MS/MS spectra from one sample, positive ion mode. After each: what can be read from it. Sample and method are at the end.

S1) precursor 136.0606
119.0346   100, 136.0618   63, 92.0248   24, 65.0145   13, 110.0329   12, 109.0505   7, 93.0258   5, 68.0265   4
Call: Composition C5H6N5+; not identified further. Class: Imidazopyrimidines. Confidence 1.00. RT 0.5 min.
Fragment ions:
  136.0618: precursor
  119.0346: C5H3N4+
  109.0505: C4H5N4+
  92.0248: C4H2N3+

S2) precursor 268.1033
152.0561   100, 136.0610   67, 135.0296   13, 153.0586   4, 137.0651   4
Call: C10H14N5O4+; most likely C10H13N5O4 as [M+H]+. No structure assigned. Confidence 0.97. RT 0.6 min.
Fragment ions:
  152.0561: C5H6N5O+
  136.0610: C5H6N5+
  135.0296: C5H3N4O+
Ranked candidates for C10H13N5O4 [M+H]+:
  0.20 2'-Deoxyguanosine, N=c1nc(O)c2ncn(C3CC(O)C(CO)O3)c2[nH]1
  0.06 Nc1nc(=O)c2ncn(C3OC(CO)CC3O)c2[nH]1
  0.04 Oxetanocin G, N=c1nc(O)c2ncn(C3OC(CO)C3CO)c2[nH]1
  0.70 none of these

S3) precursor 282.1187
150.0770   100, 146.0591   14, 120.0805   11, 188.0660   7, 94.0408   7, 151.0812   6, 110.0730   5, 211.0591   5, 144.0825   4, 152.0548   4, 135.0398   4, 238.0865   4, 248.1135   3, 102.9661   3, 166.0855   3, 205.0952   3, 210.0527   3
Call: Composition C11H16N5O4+; not identified further. Confidence 1.00. RT 1.1 min.
Fragment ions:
  211.0591: C11H7N4O+
  188.0660: C6H10N3O4+
  150.0770: C6H8N5+
  146.0591: C9H8NO+
  120.0805: C8H10N+

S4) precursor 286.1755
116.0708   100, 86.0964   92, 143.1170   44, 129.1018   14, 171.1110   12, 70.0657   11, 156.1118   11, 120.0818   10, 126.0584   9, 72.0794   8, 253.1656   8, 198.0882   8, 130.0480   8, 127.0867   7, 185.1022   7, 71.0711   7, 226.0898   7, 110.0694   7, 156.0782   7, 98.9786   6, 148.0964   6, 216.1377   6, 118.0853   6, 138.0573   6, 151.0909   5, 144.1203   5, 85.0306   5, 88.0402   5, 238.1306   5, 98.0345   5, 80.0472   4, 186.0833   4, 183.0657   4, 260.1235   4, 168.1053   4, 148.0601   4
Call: C13H24N3O4+; most likely C13H23N3O4 as [M+H]+. No structure assigned. Confidence 0.99. RT 2.0 min.
Fragment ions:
  183.0657: C9H11O4+
  171.1110: C8H15N2O2+
  156.1118: C7H14N3O+
  148.0964: C6H14NO3+
  148.0601: C5H10NO4+
  143.1170: C7H15N2O+
  130.0480: C5H8NO3+
  129.1018: C6H13N2O+
  127.0867: C6H11N2O+
  118.0853: C5H12NO2+
  116.0708: C5H10NO2+
  98.0345: C3H4N3O+
  88.0402: C3H6NO2+
  86.0964: C5H12N+
  72.0794: C4H10N+
  70.0657: C4H8N+
Ranked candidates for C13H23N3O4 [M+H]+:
  0.07 CC(C)CC(N)C(=O)NCC(=O)N1CCCC1C(=O)O
  0.07 Ile-Gly-Pro, CCC(C)C(N)C(=O)NCC(=O)N1CCCC1C(=O)O
  0.04 Gly-Leu-Pro, CC(C)CC(NC(=O)CN)C(=O)N1CCCC1C(=O)O
  0.82 none of these

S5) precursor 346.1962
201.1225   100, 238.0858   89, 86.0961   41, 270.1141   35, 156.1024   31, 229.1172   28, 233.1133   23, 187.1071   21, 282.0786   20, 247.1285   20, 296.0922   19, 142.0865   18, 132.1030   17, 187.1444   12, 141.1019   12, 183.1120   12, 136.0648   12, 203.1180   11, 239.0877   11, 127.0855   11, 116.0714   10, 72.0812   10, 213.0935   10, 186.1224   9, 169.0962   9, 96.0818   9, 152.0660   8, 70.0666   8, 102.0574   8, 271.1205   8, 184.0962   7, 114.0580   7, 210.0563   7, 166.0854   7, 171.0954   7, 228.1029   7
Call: C15H28N3O6+; most likely C15H27N3O6 as [M+H]+. No structure assigned. Confidence 0.97. RT 2.2 min.
Fragment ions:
  247.1285: C10H19N2O5+
  233.1133: C9H17N2O5+
  229.1172: C10H17N2O4+
  203.1180: C12H15N2O+
  201.1225: C9H17N2O3+
  187.1444: C9H19N2O2+
  187.1071: C8H15N2O3+
  186.1224: C8H16N3O2+
  184.0962: C9H14NO3+
  183.1120: C9H15N2O2+
  169.0962: C8H13N2O2+
  166.0854: C9H12NO2+
  156.1024: C8H14NO2+
  152.0660: C3H10N3O4+
  142.0865: C7H12NO2+
  141.1019: C7H13N2O+
  127.0855: C6H11N2O+
  116.0714: C5H10NO2+
  86.0961: C5H12N+
  72.0812: C4H10N+

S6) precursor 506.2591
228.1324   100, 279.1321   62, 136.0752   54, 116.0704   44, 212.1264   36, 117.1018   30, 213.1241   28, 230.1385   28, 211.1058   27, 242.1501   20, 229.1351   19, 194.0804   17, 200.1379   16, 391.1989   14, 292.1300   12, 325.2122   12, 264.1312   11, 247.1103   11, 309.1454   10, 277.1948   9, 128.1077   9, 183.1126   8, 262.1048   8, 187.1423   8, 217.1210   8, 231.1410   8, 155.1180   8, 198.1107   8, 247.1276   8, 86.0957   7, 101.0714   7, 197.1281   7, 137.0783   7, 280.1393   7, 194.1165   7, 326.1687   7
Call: C24H36N5O7+; most likely C24H35N5O7 as [M+H]+. No structure assigned. Confidence 0.92. RT 2.3 min.
Fragment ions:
  326.1687: C15H24N3O5+
  279.1321: C14H19N2O4+
  277.1948: C21H25+
  247.1276: C10H19N2O5+
  247.1103: C18H15O+
  228.1324: C10H18N3O3+
  217.1210: C14H17O2+
  213.1241: C10H17N2O3+
  212.1264: C11H18NO3+
  211.1058: C10H15N2O3+
  200.1379: C9H18N3O2+
  198.1107: C10H16NO3+
  197.1281: C10H17N2O2+
  194.1165: C11H16NO2+
  194.0804: C10H12NO3+
  187.1423: C9H19N2O2+
  183.1126: C9H15N2O2+
  155.1180: C8H15N2O+
  136.0752: C8H10NO+
  128.1077: C7H14NO+
  117.1018: C5H13N2O+
  116.0704: C5H10NO2+
  101.0714: C4H9N2O+
  86.0957: C5H12N+
Ranked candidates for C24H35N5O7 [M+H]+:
  0.22 CC(C)C(N)C(=O)NC(CCC(N)=O)C(=O)NC(Cc1ccc(O)cc1)C(=O)N1CCCC1C(=O)O (in silico)
  0.78 none of these

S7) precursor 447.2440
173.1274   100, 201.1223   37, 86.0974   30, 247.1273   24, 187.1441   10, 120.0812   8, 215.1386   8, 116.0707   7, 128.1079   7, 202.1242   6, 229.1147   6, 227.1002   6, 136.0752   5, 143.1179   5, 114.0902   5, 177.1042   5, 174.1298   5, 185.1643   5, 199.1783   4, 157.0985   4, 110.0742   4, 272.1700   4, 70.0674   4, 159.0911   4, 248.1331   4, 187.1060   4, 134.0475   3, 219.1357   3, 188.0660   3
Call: C19H35N4O8+; most likely C19H34N4O8 as [M+H]+. No structure assigned. Confidence 0.95. RT 2.3 min.
Fragment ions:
  247.1273: C10H19N2O5+
  229.1147: C5H17N4O6+
  227.1002: C10H15N2O4+
  215.1386: C10H19N2O3+
  201.1223: C9H17N2O3+
  199.1783: C11H23N2O+
  187.1441: C9H19N2O2+
  185.1643: C10H21N2O+
  173.1274: C8H17N2O2+
  143.1179: C7H15N2O+
  136.0752: C8H10NO+
  120.0812: C8H10N+
  116.0707: C5H10NO2+
  114.0902: C6H12NO+

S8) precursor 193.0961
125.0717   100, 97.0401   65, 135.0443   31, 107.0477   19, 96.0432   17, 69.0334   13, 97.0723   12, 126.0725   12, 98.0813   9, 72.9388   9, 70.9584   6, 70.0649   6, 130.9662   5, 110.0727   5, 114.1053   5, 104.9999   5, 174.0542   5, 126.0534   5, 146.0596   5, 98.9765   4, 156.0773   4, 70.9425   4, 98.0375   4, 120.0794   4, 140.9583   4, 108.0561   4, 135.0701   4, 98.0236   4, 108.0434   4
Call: Composition C10H13N2O2+; not identified further. Confidence 0.99. RT 2.3 min.
Fragment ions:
  146.0596: C9H8NO+
  135.0443: C8H7O2+
  126.0534: C6H8NO2+
  125.0717: C6H9N2O+
  120.0794: C8H10N+
  107.0477: C7H7O+
  97.0401: C4H5N2O+
  96.0432: C5H6NO+
  70.0649: C4H8N+
  69.0334: C4H5O+
Ranked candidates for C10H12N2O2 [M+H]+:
  0.45 Azetidomonamide B, CC=CC(=O)NC1=CC(=O)C2CCN12
  0.55 none of these

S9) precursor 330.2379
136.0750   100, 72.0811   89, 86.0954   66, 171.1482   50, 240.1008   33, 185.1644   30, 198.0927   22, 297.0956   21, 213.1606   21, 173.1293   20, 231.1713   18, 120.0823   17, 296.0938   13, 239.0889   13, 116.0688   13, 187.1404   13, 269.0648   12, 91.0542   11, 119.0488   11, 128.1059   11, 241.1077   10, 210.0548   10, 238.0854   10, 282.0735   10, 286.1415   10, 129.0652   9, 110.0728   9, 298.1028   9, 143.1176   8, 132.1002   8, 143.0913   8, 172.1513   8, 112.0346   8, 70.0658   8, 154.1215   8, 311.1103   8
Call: C16H32N3O4+; most likely C16H31N3O4 as [M+H]+. No structure assigned. Confidence 0.96. RT 2.4 min.
Fragment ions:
  185.1644: C10H21N2O+
  171.1482: C9H19N2O+
  154.1215: C9H16NO+
  143.1176: C7H15N2O+
  136.0750: C8H10NO+
  132.1002: C6H14NO2+
  129.0652: C5H9N2O2+
  128.1059: C7H14NO+
  119.0488: C8H7O+
  116.0688: C5H10NO2+
  91.0542: C7H7+
  86.0954: C5H12N+
  72.0811: C4H10N+
  70.0658: C4H8N+

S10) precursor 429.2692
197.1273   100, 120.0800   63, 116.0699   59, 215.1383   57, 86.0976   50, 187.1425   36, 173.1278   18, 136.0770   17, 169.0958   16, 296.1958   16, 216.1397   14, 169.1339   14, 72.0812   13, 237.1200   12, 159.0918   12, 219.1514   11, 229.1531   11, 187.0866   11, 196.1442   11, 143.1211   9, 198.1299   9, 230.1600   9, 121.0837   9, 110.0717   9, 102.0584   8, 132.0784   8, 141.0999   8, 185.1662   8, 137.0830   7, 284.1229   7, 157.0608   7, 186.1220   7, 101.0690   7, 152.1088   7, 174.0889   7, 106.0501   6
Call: Composition C20H37N4O6+; not identified further. Confidence 0.92. RT 2.6 min.
Fragment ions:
  296.1958: C15H26N3O3+
  284.1229: C12H18N3O5+
  229.1531: C11H21N2O3+
  215.1383: C10H19N2O3+
  197.1273: C10H17N2O2+
  196.1442: C10H18N3O+
  187.1425: C9H19N2O2+
  187.0866: C11H11N2O+
  186.1220: C8H16N3O2+
  173.1278: C8H17N2O2+
  169.1339: C9H17N2O+
  169.0958: C8H13N2O2+
  159.0918: C10H11N2+
  157.0608: C6H9N2O3+
  120.0800: C8H10N+
  116.0699: C5H10NO2+
  110.0717: C5H8N3+
  106.0501: C3H8NO3+
  72.0812: C4H10N+

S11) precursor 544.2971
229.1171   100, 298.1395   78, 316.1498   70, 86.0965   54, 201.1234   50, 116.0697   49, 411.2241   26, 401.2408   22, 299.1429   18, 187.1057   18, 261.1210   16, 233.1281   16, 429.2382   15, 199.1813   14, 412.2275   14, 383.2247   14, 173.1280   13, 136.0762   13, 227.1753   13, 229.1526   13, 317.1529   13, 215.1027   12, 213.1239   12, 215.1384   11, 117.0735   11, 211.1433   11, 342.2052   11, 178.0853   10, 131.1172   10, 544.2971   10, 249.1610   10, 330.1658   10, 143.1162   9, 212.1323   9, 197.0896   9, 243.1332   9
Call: C24H42N5O9+; most likely C24H41N5O9 as [M+H]+. No structure assigned. Class: Polypeptides. Confidence 0.92. RT 2.6 min.
Fragment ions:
  544.2971: precursor
  412.2275: C16H34N3O9+
  411.2241: C19H31N4O6+
  342.2052: C21H28NO3+
  330.1658: C14H24N3O6+
  316.1498: C13H22N3O6+
  298.1395: C13H20N3O5+
  261.1210: C14H17N2O3+
  249.1610: C19H21+
  243.1332: C11H19N2O4+
  233.1281: C13H17N2O2+
  229.1526: C11H21N2O3+
  229.1171: C10H17N2O4+
  227.1753: C12H23N2O2+
  215.1384: C10H19N2O3+
  215.1027: C9H15N2O4+
  213.1239: C10H17N2O3+
  211.1433: C11H19N2O2+
  201.1234: C9H17N2O3+
  178.0853: C10H12NO2+
  173.1280: C8H17N2O2+
  136.0762: C8H10NO+
  131.1172: C6H15N2O+
  116.0697: C5H10NO2+
  86.0965: C5H12N+
Ranked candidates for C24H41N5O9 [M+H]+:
  0.08 CCC(C)C(NC(=O)C(CC(=O)O)NC(=O)C(CO)NC(=O)C(N)CC(C)C)C(=O)N1CCCC1C(=O)O (in silico)
  0.03 CCC(C)C(NC(=O)C(N)CC(=O)O)C(=O)NC(CO)C(=O)NC(C(=O)N1CCCC1C(=O)O)C(C)CC (in silico)
  0.89 none of these

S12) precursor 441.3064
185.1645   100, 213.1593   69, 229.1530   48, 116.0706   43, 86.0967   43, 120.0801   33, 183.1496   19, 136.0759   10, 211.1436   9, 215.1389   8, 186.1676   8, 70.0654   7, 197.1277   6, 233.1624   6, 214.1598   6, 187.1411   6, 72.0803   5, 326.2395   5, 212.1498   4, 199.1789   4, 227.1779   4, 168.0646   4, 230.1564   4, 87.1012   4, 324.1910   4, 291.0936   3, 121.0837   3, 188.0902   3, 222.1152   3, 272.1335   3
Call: C22H41N4O5+; most likely C22H40N4O5 as [M+H]+. No structure assigned. Confidence 0.95. RT 3.0 min.
Fragment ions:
  233.1624: C14H21N2O+
  229.1530: C11H21N2O3+
  227.1779: C17H23+
  215.1389: C10H19N2O3+
  213.1593: C11H21N2O2+
  211.1436: C11H19N2O2+
  199.1789: C11H23N2O+
  197.1277: C10H17N2O2+
  185.1645: C10H21N2O+
  183.1496: C10H19N2O+
  136.0759: C8H10NO+
  120.0801: C8H10N+
  116.0706: C5H10NO2+
  86.0967: C5H12N+
  72.0803: C4H10N+
  70.0654: C4H8N+

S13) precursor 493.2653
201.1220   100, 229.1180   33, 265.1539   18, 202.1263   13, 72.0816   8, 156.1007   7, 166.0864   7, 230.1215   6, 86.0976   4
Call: Composition C24H37N4O7+; not identified further. Class: Polypeptides. Confidence 0.94. RT 3.2 min.
Fragment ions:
  265.1539: C14H21N2O3+
  229.1180: C10H17N2O4+
  201.1220: C9H17N2O3+
  166.0864: C9H12NO2+
  156.1007: C8H14NO2+
  72.0816: C4H10N+

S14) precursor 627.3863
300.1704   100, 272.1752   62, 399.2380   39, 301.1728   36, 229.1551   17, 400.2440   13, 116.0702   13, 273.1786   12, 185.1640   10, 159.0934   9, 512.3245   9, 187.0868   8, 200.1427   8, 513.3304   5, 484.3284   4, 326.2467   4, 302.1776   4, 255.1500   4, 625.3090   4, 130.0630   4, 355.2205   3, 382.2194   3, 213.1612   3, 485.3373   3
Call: C33H51N6O6+; most likely C33H50N6O6 as [M+H]+. No structure assigned. Class: Polypeptides. Confidence 0.93. RT 3.8 min.
Fragment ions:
  399.2380: C22H31N4O3+
  326.2467: C22H32NO+
  300.1704: C17H22N3O2+
  272.1752: C16H22N3O+
  229.1551: C11H21N2O3+
  200.1427: C14H18N+
  187.0868: C11H11N2O+
  185.1640: C10H21N2O+
  116.0702: C5H10NO2+

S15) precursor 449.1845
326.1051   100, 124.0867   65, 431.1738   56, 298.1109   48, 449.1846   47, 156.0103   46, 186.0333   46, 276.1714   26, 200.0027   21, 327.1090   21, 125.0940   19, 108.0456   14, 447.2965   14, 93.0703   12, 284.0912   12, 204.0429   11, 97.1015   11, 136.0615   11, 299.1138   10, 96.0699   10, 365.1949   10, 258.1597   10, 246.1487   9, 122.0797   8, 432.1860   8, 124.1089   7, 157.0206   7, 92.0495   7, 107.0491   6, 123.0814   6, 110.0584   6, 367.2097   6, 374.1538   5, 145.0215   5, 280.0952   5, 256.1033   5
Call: C21H29N4O5S+; most likely C21H28N4O5S as [M+H]+. No structure assigned. Class: Benzene and substituted derivatives. Confidence 0.91. RT 4.2 min.
Fragment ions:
  449.1846: precursor
  431.1738: C21H27N4O4S+
  374.1538: C19H24N3O3S+
  367.2097: C21H27N4O2+
  365.1949: C21H25N4O2+
  326.1051: C15H20NO5S+
  298.1109: C14H20NO4S+
  284.0912: C16H14NO4+
  258.1597: C15H20N3O+
  246.1487: C15H20NO2+
  156.0103: C6H6NO2S+
  124.0867: C6H10N3+
  122.0797: C4H12NO3+
  107.0491: C7H7O+
  97.1015: C7H13+
  93.0703: C7H9+
  92.0495: C6H6N+
Ranked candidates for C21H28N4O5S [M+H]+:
  0.20 Cc1cc(C)nc(NS(=O)(=O)c2ccc(NC(=O)CCCCCCCC(=O)O)cc2)n1 (in silico)
  0.80 none of these

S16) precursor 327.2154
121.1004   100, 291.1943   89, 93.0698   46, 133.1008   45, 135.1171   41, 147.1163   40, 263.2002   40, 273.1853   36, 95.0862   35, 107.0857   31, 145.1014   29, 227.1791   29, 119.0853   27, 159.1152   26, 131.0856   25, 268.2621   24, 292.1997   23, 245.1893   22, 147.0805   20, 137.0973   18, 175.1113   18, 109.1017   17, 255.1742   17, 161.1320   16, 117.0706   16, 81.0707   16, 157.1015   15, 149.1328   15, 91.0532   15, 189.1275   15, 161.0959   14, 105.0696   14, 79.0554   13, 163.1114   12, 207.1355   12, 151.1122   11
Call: C18H31O5+; most likely C18H30O5 as [M+H]+. No structure assigned. Confidence 0.83. RT 5.4 min.
Fragment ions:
  291.1943: C18H27O3+
  273.1853: C18H25O2+
  263.2002: C17H27O2+
  255.1742: C18H23O+
  245.1893: C17H25O+
  227.1791: C17H23+
  207.1355: C13H19O2+
  175.1113: C12H15O+
  163.1114: C11H15O+
  161.1320: C12H17+
  161.0959: C11H13O+
  159.1152: C12H15+
  157.1015: C12H13+
  151.1122: C10H15O+
  149.1328: C11H17+
  147.1163: C11H15+
  147.0805: C10H11O+
  145.1014: C11H13+
  135.1171: C10H15+
  133.1008: C10H13+
  131.0856: C10H11+
  121.1004: C9H13+
  119.0853: C9H11+
  117.0706: C9H9+
  109.1017: C8H13+
  107.0857: C8H11+
  105.0696: C8H9+
  95.0862: C7H11+
  93.0698: C7H9+
  91.0532: C7H7+
  81.0707: C6H9+

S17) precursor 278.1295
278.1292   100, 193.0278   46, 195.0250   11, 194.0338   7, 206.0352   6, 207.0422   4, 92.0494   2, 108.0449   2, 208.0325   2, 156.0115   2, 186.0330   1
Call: C16H21ClNO+; most likely C16H20ClNO as [M+H]+. No structure assigned. Class: Quinolines and derivatives. Confidence 0.99. RT 5.9 min.
Fragment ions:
  278.1292: precursor
  206.0352: C11H9ClNO+

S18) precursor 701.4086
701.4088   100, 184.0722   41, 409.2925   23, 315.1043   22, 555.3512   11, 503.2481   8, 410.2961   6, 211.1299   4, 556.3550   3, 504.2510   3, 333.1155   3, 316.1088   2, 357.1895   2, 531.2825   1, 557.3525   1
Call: Not annotated. RT 7.4 min.

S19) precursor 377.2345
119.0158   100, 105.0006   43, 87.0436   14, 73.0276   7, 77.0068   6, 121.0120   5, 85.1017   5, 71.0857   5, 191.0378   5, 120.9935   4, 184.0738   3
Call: C19H37O5S+; most likely C19H36O5S as [M+H]+. No structure assigned. Class: Carboxylic acids and derivatives. Confidence 0.90. RT 7.6 min.
Fragment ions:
  191.0378: C7H11O4S+
  121.0120: C3H5O5+
  119.0158: C4H7O2S+
  105.0006: C3H5O2S+
  87.0436: C4H7O2+
  85.1017: C6H13+
  73.0276: C3H5O2+
  71.0857: C5H11+

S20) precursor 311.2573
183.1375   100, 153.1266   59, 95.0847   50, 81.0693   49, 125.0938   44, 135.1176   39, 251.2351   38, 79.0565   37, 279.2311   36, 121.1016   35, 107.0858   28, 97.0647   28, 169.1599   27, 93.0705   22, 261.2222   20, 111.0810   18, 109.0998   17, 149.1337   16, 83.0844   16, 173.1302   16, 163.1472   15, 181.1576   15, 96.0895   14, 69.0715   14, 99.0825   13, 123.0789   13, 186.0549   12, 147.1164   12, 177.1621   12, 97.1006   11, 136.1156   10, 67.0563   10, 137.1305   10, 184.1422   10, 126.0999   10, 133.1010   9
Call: Composition C19H35O3+; not identified further. Confidence 1.00. RT 8.4 min.
Fragment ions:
  279.2311: C18H31O2+
  261.2222: C18H29O+
  251.2351: C17H31O+
  183.1375: C11H19O2+
  181.1576: C12H21O+
  177.1621: C13H21+
  163.1472: C12H19+
  153.1266: C10H17O+
  147.1164: C11H15+
  133.1010: C10H13+
  123.0789: C8H11O+
  121.1016: C9H13+
  111.0810: C7H11O+
  109.0998: C8H13+
  107.0858: C8H11+
  97.1006: C7H13+
  97.0647: C6H9O+
  95.0847: C7H11+
  93.0705: C7H9+
  83.0844: C6H11+
  81.0693: C6H9+

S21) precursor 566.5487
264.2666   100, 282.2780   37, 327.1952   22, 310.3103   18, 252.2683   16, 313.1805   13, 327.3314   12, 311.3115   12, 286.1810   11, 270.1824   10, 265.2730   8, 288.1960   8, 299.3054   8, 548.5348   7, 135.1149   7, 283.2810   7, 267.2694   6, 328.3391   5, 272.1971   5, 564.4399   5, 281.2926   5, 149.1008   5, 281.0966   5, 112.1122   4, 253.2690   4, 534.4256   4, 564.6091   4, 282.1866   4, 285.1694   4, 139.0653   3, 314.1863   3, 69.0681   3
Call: Level 3: Cer 18:1;O2/18:0 | C36H71NO3 | [M+H]+. RT 11.0 min.
Fragment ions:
  548.5348: C36H70NO2+
  310.3103: C20H40NO+
  282.2780: C18H36NO+
  264.2666: C18H34N+
  252.2683: C17H34N+
  112.1122: C7H14N+

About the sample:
Species: Pseudomonas aeruginosa
Mass spectrometer: impact
Preparation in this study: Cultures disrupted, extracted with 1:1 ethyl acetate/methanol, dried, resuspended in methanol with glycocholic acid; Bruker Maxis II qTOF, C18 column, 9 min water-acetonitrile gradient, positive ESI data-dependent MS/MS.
Sample: time: 72 h; medium: Soothill artificial sputum medium; setting: static 24-well plate, 37 C; porcine gastric mucin % w/v: 0.5; strain: PAO1
Title: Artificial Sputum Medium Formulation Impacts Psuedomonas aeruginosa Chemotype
